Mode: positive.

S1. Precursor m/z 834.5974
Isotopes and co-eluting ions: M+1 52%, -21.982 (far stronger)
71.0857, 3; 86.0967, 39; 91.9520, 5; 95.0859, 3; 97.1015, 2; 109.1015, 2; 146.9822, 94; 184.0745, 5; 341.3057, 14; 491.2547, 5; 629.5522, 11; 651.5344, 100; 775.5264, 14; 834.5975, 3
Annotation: The ion is C46H86NNaO8P+. Confidence 0.90. RT = 12.4 min Energy setting: 27.5.
Annotated peaks: 834.5975 = C46H86NNaO8P+ (precursor); 775.5264 = C43H77NaO8P+ (loss of C3H9N); 491.2547 = C25H41NaO6P+; 341.3057 = C21H41O3+; 146.9822 = C2H5NaO4P+; 86.0967 = C5H12N+

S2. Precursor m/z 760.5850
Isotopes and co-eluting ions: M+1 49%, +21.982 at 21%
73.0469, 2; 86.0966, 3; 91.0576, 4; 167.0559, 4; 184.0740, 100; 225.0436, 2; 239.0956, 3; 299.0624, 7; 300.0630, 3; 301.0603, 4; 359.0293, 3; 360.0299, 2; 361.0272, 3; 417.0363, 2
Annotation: Level 3: PC 34:1 | C42H82NO8P | [M+H]+. RT = 12.4 min Energy setting: 27.5.
Annotated peaks: 184.0740 = C5H15NO4P+

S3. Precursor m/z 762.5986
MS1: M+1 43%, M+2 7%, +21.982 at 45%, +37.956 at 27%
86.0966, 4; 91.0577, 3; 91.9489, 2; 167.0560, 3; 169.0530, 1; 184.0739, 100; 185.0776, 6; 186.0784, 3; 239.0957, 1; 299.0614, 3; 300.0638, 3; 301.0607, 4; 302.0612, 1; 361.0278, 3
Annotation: Level 3: PC 34:0 | C42H84NO8P | [M+H]+. RT = 12.4 min Energy setting: 27.5.
Annotated peaks: 184.0739 = C5H15NO4P+

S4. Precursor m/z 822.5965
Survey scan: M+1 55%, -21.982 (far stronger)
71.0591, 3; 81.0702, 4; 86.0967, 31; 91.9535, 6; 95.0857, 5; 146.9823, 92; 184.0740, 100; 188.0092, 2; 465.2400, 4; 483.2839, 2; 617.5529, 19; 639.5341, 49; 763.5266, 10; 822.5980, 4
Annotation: The ion is C45H86NNaO8P+. Another ion of the same compound would help confirm this. Confidence 0.98. RT = 12.5 min Energy setting: 27.5.
Annotated peaks: 822.5980 = C45H86NNaO8P+ (precursor); 763.5266 = C42H77NaO8P+ (loss of C3H9N); 146.9823 = C2H5NaO4P+; 95.0857 = C7H11+; 86.0967 = C5H12N+

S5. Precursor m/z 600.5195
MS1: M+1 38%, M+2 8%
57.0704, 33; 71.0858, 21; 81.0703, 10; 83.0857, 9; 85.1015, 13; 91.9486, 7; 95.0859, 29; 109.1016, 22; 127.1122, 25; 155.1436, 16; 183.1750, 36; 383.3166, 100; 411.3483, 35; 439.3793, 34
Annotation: Level 3: TG 32:0 | C35H66O6 | [M+NH4]+. Sum composition; the individual chains are not resolved. RT = 12.5 min Energy setting: 27.5.
Annotated peaks: 439.3793 = C27H51O4+ (loss of C8H19NO2); 411.3483 = C25H47O4+ (loss of C10H23NO2); 383.3166 = C23H43O4+; 183.1750 = C12H23O+; 155.1436 = C10H19O+; 127.1122 = C8H15O+; 109.1016 = C8H13+; 95.0859 = C7H11+; 85.1015 = C6H13+; 83.0857 = C6H11+; 81.0703 = C6H9+; 71.0858 = C5H11+; 57.0704 = C4H9+

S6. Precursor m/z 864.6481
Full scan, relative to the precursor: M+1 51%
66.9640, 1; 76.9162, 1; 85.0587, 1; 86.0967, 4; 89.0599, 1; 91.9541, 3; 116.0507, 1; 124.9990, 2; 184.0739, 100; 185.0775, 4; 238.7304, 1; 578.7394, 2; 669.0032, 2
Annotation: Level 3: PC 42:5 | C50H90NO8P | [M+H]+. RT = 12.5 min Energy setting: 27.5.
Annotated peaks: 184.0739 = C5H15NO4P+

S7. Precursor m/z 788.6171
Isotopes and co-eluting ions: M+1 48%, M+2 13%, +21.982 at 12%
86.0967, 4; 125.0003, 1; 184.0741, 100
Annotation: Likely formula C44H86NO8P ([M+H]+, ion C44H87NO8P+). Likely class: Glycerophospholipids. Confidence 0.99. RT = 12.6 min Energy setting: 27.5.
Annotated peaks: 184.0741 = C5H15NO4P+; 86.0967 = C5H12N+

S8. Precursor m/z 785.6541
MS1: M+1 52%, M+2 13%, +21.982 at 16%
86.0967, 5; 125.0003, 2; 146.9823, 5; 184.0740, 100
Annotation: Lipid SM 40:2;O2 (C45H89N2O6P, [M+H]+); chains and positions are not fixed. Confidence 0.94. RT = 12.6 min Energy setting: 27.5.
Annotated peaks: 184.0740 = C5H15NO4P+; 86.0967 = C5H12N+

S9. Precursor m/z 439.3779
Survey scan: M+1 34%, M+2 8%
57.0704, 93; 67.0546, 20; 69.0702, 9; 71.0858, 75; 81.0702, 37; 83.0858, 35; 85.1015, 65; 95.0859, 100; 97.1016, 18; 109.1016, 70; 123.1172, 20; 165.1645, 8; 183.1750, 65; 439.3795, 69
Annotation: Likely formula C27H52O5 ([M+H-H2O]+, ion C27H51O4+). Likely class: Glycerolipids. Confidence 0.93. RT = 12.6 min Energy setting: 27.5.
Annotated peaks: 439.3795 = C27H51O4+ (precursor); 183.1750 = C12H23O+; 165.1645 = C12H21+; 123.1172 = C9H15+; 109.1016 = C8H13+; 97.1016 = C7H13+; 95.0859 = C7H11+; 85.1015 = C6H13+; 83.0858 = C6H11+; 81.0702 = C6H9+; 71.0858 = C5H11+; 69.0702 = C5H9+; 67.0546 = C5H7+; 57.0704 = C4H9+

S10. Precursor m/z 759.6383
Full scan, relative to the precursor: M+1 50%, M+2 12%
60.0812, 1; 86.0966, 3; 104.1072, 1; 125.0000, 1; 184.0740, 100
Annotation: Fragments are those of a sphingomyelin. Mass fits SM 38:1;O2, C43H87N2O6P, as [M+H]+. Only the total of carbons and double bonds is known. RT = 12.7 min Energy setting: 27.5.
Annotated peaks: 184.0740 = C5H15NO4P+

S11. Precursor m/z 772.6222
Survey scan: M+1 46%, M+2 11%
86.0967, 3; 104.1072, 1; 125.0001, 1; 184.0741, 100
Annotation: Lipid PC O-36:2 (C44H86NO7P, [M+H]+); chains and positions are not fixed. Confidence 0.97. RT = 12.7 min Energy setting: 27.5.
Annotated peaks: 184.0741 = C5H15NO4P+

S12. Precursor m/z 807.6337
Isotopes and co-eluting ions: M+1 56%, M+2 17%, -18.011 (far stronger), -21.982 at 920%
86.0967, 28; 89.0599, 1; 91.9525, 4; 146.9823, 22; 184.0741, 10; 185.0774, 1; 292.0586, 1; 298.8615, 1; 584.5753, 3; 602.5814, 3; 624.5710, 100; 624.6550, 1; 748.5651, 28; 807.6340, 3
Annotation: Lipid SM 40:2;O2 (C45H89N2O6P, [M+Na]+); chains and positions are not fixed. Confidence 0.93. RT = 12.7 min Energy setting: 27.5.
Annotated peaks: 807.6340 = C45H89N2NaO6P+ (precursor); 748.5651 = C42H80NNaO6P+ (loss of C3H9N); 146.9823 = C2H5NaO4P+; 86.0967 = C5H12N+

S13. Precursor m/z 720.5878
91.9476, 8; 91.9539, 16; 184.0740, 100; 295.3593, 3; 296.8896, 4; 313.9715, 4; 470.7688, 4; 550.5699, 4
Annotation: Lipid: PC O-32:0 (C40H82NO7P, [M+H]+). Only the total of carbons and double bonds is known. RT = 12.7 min Energy setting: 27.5.
Annotated peaks: 184.0740 = C5H15NO4P+

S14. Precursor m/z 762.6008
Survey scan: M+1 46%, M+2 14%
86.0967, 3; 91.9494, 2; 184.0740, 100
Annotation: Lipid PC 34:0 (C42H84NO8P, [M+H]+); chains and positions are not fixed. Confidence 0.92. RT = 12.9 min Energy setting: 27.5.
Annotated peaks: 184.0740 = C5H15NO4P+

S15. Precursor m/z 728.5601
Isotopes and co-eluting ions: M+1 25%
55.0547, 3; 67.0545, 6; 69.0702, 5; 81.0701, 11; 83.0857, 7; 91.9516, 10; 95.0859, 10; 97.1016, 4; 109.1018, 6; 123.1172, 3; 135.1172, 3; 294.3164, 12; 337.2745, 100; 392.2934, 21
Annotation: The ion is C41H79NO7P+. Confidence 1.00. RT = 12.9 min Energy setting: 27.5.
Annotated peaks: 337.2745 = C21H37O3+; 294.3164 = C20H40N+; 109.1018 = C8H13+; 97.1016 = C7H13+; 95.0859 = C7H11+; 83.0857 = C6H11+; 81.0701 = C6H9+; 69.0702 = C5H9+; 67.0545 = C5H7+

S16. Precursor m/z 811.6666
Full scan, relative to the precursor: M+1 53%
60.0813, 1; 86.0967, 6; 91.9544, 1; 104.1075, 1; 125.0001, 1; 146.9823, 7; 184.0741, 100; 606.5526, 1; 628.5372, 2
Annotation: Lipid SM 42:3;O2 (C47H91N2O6P, [M+H]+); chains and positions are not fixed. Confidence 0.99. RT = 12.9 min Energy setting: 27.5.
Annotated peaks: 184.0741 = C5H15NO4P+; 86.0967 = C5H12N+

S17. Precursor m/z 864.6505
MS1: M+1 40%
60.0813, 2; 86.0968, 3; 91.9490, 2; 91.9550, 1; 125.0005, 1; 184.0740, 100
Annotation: [M+H]+ of PC 42:5, C50H90NO8P (rule-based lipid annotation). Only the total of carbons and double bonds is known. RT = 12.9 min Energy setting: 27.5.
Annotated peaks: 184.0740 = C5H15NO4P+

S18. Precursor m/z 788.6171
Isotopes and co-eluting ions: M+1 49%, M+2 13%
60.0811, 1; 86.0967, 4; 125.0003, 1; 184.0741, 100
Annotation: Likely formula C44H86NO8P ([M+H]+, ion C44H87NO8P+). Confidence 0.99. RT = 13.0 min Energy setting: 27.5.
Annotated peaks: 184.0741 = C5H15NO4P+; 86.0967 = C5H12N+

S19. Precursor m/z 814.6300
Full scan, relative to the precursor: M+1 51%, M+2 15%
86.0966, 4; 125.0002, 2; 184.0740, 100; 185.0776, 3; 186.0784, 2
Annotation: phosphatidylcholine; PC 38:2; C46H88NO8P; [M+H]+. Sum composition; the individual chains are not resolved. RT = 13.0 min Energy setting: 27.5.
Annotated peaks: 184.0740 = C5H15NO4P+

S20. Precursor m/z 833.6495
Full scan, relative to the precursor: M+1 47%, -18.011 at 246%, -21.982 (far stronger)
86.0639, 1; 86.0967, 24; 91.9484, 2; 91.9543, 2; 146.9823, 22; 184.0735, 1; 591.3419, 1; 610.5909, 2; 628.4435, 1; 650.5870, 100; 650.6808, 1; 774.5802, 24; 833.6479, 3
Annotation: Likely formula C47H91N2O6P ([M+Na]+, ion C47H91N2NaO6P+). Likely class: Sphingolipids. Confidence 0.99. RT = 13.0 min Energy setting: 27.5.
Annotated peaks: 833.6479 = C47H91N2NaO6P+ (precursor); 774.5802 = C44H82NNaO6P+ (loss of C3H9N); 146.9823 = C2H5NaO4P+; 86.0967 = C5H12N+

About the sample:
Organism: Mus musculus
Mass spectrometer: Thermo Q Exactive Orbitrap
Sample: medium: linoleic acid-enriched diet; treatment: vehicle; material: blood plasma; chromatography: Reversed phase; Thermo Acclaim C30 (150 x 2.1mm,3um); diet: LA; sample source: Plasma
Title: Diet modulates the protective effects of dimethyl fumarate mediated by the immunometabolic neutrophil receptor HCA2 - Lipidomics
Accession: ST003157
